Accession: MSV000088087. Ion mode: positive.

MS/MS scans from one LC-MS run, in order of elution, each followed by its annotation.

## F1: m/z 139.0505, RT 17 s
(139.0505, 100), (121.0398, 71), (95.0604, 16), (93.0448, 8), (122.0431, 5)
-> Putatively Urocanic acid (C6H6N2O2, [M+H]+): O=C(O)C=Cc1c[nH]cn1 Regioisomers cannot be ruled out by MS2. Compound class: Organoheterocyclic compounds / Azoles.
Peak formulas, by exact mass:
- m/z 93.0448 C5H5N2+ (loss of CH2O2)
- m/z 95.0604 C5H7N2+ (loss of CO2)
- m/z 121.0398 C6H5N2O+ (loss of H2O)
- m/z 139.0505 C6H7N2O2+ (precursor)

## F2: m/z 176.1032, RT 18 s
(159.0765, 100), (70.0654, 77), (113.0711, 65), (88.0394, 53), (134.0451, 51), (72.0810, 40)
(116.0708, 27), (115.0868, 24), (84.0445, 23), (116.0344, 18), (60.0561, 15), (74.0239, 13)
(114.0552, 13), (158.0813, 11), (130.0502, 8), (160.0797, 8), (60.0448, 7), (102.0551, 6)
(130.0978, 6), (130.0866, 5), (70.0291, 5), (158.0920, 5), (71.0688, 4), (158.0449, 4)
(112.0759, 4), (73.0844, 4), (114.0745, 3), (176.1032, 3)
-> [M+H]+ of C6H13N3O3. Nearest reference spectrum Citrulline, C(N)(CCCNC(=N)O)C(=O)O; the fit is partial, so an isomer is as likely. Compound class: Organic acids and derivatives / Carboxylic acids and derivatives.
Peak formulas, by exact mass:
- m/z 70.0654 C4H8N+ (loss of C2H6N2O3)
- m/z 113.0711 C5H9N2O+ (loss of CH5NO2)
- m/z 114.0552 C5H8NO2+ (loss of CH6N2O)
- m/z 115.0868 C5H11N2O+ (loss of CH3NO2)
- m/z 116.0708 C5H10NO2+ (loss of CH4N2O)
- m/z 130.0978 C5H12N3O+ (loss of CH2O2)
- m/z 159.0765 C6H11N2O3+ (loss of NH3)
- m/z 176.1032 C6H14N3O3+ (precursor)

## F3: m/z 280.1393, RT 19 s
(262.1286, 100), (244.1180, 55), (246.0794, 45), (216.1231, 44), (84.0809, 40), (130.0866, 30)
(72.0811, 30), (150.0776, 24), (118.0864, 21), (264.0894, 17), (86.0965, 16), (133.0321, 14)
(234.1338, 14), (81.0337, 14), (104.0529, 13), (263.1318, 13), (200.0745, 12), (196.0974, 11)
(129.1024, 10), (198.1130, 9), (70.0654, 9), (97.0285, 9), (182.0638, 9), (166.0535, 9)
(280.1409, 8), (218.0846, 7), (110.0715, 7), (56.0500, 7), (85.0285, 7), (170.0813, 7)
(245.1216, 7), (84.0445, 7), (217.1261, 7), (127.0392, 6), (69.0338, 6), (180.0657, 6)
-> Likely formula C11H21NO7 ([M+H]+, ion C11H22NO7+). Class: Carboxylic acids and derivatives. (p = 0.97).
Peak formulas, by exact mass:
- m/z 56.0500 C3H6N+
- m/z 69.0338 C4H5O+
- m/z 70.0654 C4H8N+
- m/z 72.0811 C4H10N+
- m/z 81.0337 C5H5O+ (loss of C6H17NO6)
- m/z 84.0445 C4H6NO+ (loss of C7H16O6)
- m/z 84.0809 C5H10N+ (loss of C6H12O7)
- m/z 85.0285 C4H5O2+ (loss of C7H17NO5)
- m/z 86.0965 C5H12N+ (loss of C6H10O7)
- m/z 97.0285 C5H5O2+ (loss of C6H17NO5)
- m/z 118.0864 C5H12NO2+ (loss of C6H10O5)
- m/z 127.0392 C6H7O3+ (loss of C5H15NO4)
- m/z 130.0866 C6H12NO2+ (loss of C5H10O5)
- m/z 170.0813 C8H12NO3+ (loss of C3H10O4)
- m/z 180.0657 C9H10NO3+ (loss of C2H12O4)
- m/z 196.0974 C10H14NO3+ (loss of CH8O4)
- m/z 198.1130 C10H16NO3+ (loss of CH6O4)
- m/z 216.1231 C10H18NO4+ (loss of CH2O2 + H2O)
- m/z 234.1338 C10H20NO5+ (loss of CH2O2)
- m/z 244.1180 C11H18NO5+ (loss of 2 H2O)
- m/z 262.1286 C11H20NO6+ (loss of H2O)
- m/z 280.1409 C11H22NO7+ (precursor)
Candidates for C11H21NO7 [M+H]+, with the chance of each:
- N-(1-Deoxy-1-fructosyl)valine, CC(C)C(NCC1(O)OC(CO)C(O)C1O)C(=O)O: 0.11
- CC(C)C(NCC(=O)C(O)C(O)C(O)CO)C(=O)O: 0.08
- N-(1-deoxy-fructopyranos-1-yl)-valine betaine, CC(C)C(NCC1(O)OCC(O)C(O)C1O)C(=O)O: 0.05
- none of these: 0.76

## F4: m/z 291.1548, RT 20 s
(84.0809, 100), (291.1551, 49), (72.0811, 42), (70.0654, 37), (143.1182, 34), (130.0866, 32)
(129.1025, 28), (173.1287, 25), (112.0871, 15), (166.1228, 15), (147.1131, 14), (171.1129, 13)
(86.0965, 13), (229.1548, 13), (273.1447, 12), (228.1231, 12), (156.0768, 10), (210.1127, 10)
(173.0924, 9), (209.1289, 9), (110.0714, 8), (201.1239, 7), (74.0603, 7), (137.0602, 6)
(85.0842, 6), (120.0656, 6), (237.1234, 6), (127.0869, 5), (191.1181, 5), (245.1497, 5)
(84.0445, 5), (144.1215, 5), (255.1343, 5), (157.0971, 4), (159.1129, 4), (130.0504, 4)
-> Likely formula C12H22N2O6 ([M+H]+, ion C12H23N2O6+). Class: Carboxylic acids and derivatives. (p = 0.97).
Peak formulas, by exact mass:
- m/z 70.0654 C4H8N+
- m/z 72.0811 C4H10N+
- m/z 74.0603 C3H8NO+
- m/z 84.0445 C4H6NO+
- m/z 84.0809 C5H10N+
- m/z 86.0965 C5H12N+
- m/z 120.0656 C4H10NO3+ (loss of C8H13NO3)
- m/z 127.0869 C6H11N2O+ (loss of C6H12O5)
- m/z 129.1025 C6H13N2O+ (loss of C6H10O5)
- m/z 130.0866 C6H12NO2+ (loss of C6H11NO4)
- m/z 137.0602 C8H9O2+ (loss of C4H14N2O4)
- m/z 143.1182 C7H15N2O+ (loss of C5H8O5)
- m/z 147.1131 C6H15N2O2+ (loss of C6H8O4)
- m/z 157.0971 C7H13N2O2+ (loss of C5H10O4)
- m/z 159.1129 C7H15N2O2+ (loss of C5H8O4)
- m/z 166.1228 C10H16NO+ (loss of C2H7NO5)
- m/z 171.1129 C8H15N2O2+ (loss of C4H8O4)
- m/z 173.0924 C7H13N2O3+ (loss of C5H10O3)
- m/z 173.1287 C8H17N2O2+ (loss of C4H6O4)
- m/z 191.1181 C11H15N2O+ (loss of CH8O5)
- m/z 201.1239 C9H17N2O3+ (loss of C3H6O3)
- m/z 209.1289 C11H17N2O2+ (loss of CH6O4)
- m/z 210.1127 C11H16NO3+ (loss of CH7NO3)
- m/z 228.1231 C11H18NO4+ (loss of CH5NO2)
- m/z 229.1548 C11H21N2O3+ (loss of CH2O3)
- m/z 237.1234 C12H17N2O3+ (loss of 3 H2O)
- m/z 245.1497 C11H21N2O4+ (loss of CH2O2)
- m/z 255.1343 C12H19N2O4+ (loss of 2 H2O)
- m/z 273.1447 C12H21N2O5+ (loss of H2O)
- m/z 291.1551 C12H23N2O6+ (precursor)
Candidates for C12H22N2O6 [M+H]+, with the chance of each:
- CC(O)(CC(=O)O)CC(=O)NC(CCCCN)C(=O)O: 0.17
- CC(O)(CC(=O)O)CC(=O)NCCCCC(N)C(=O)O (in silico): 0.06
- none of these: 0.77

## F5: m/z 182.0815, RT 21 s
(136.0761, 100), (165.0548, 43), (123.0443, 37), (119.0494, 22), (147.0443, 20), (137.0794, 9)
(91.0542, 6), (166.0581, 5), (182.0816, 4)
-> C9H11NO3, seen as [M+H]+. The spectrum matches Tyrosine, NC(Cc1ccc(O)cc1)C(=O)O (MSI level 2). Stereochemistry is not determined. Compound class: Organic acids and derivatives > Carboxylic acids and derivatives.
Peak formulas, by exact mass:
- m/z 91.0542 C7H7+ (loss of C2H5NO3)
- m/z 119.0494 C8H7O+ (loss of CH5NO2)
- m/z 123.0443 C7H7O2+ (loss of C2H5NO)
- m/z 136.0761 C8H10NO+ (loss of CH2O2)
- m/z 147.0443 C9H7O2+ (loss of H2O + NH3)
- m/z 165.0548 C9H9O3+ (loss of NH3)
- m/z 182.0816 C9H12NO3+ (precursor)
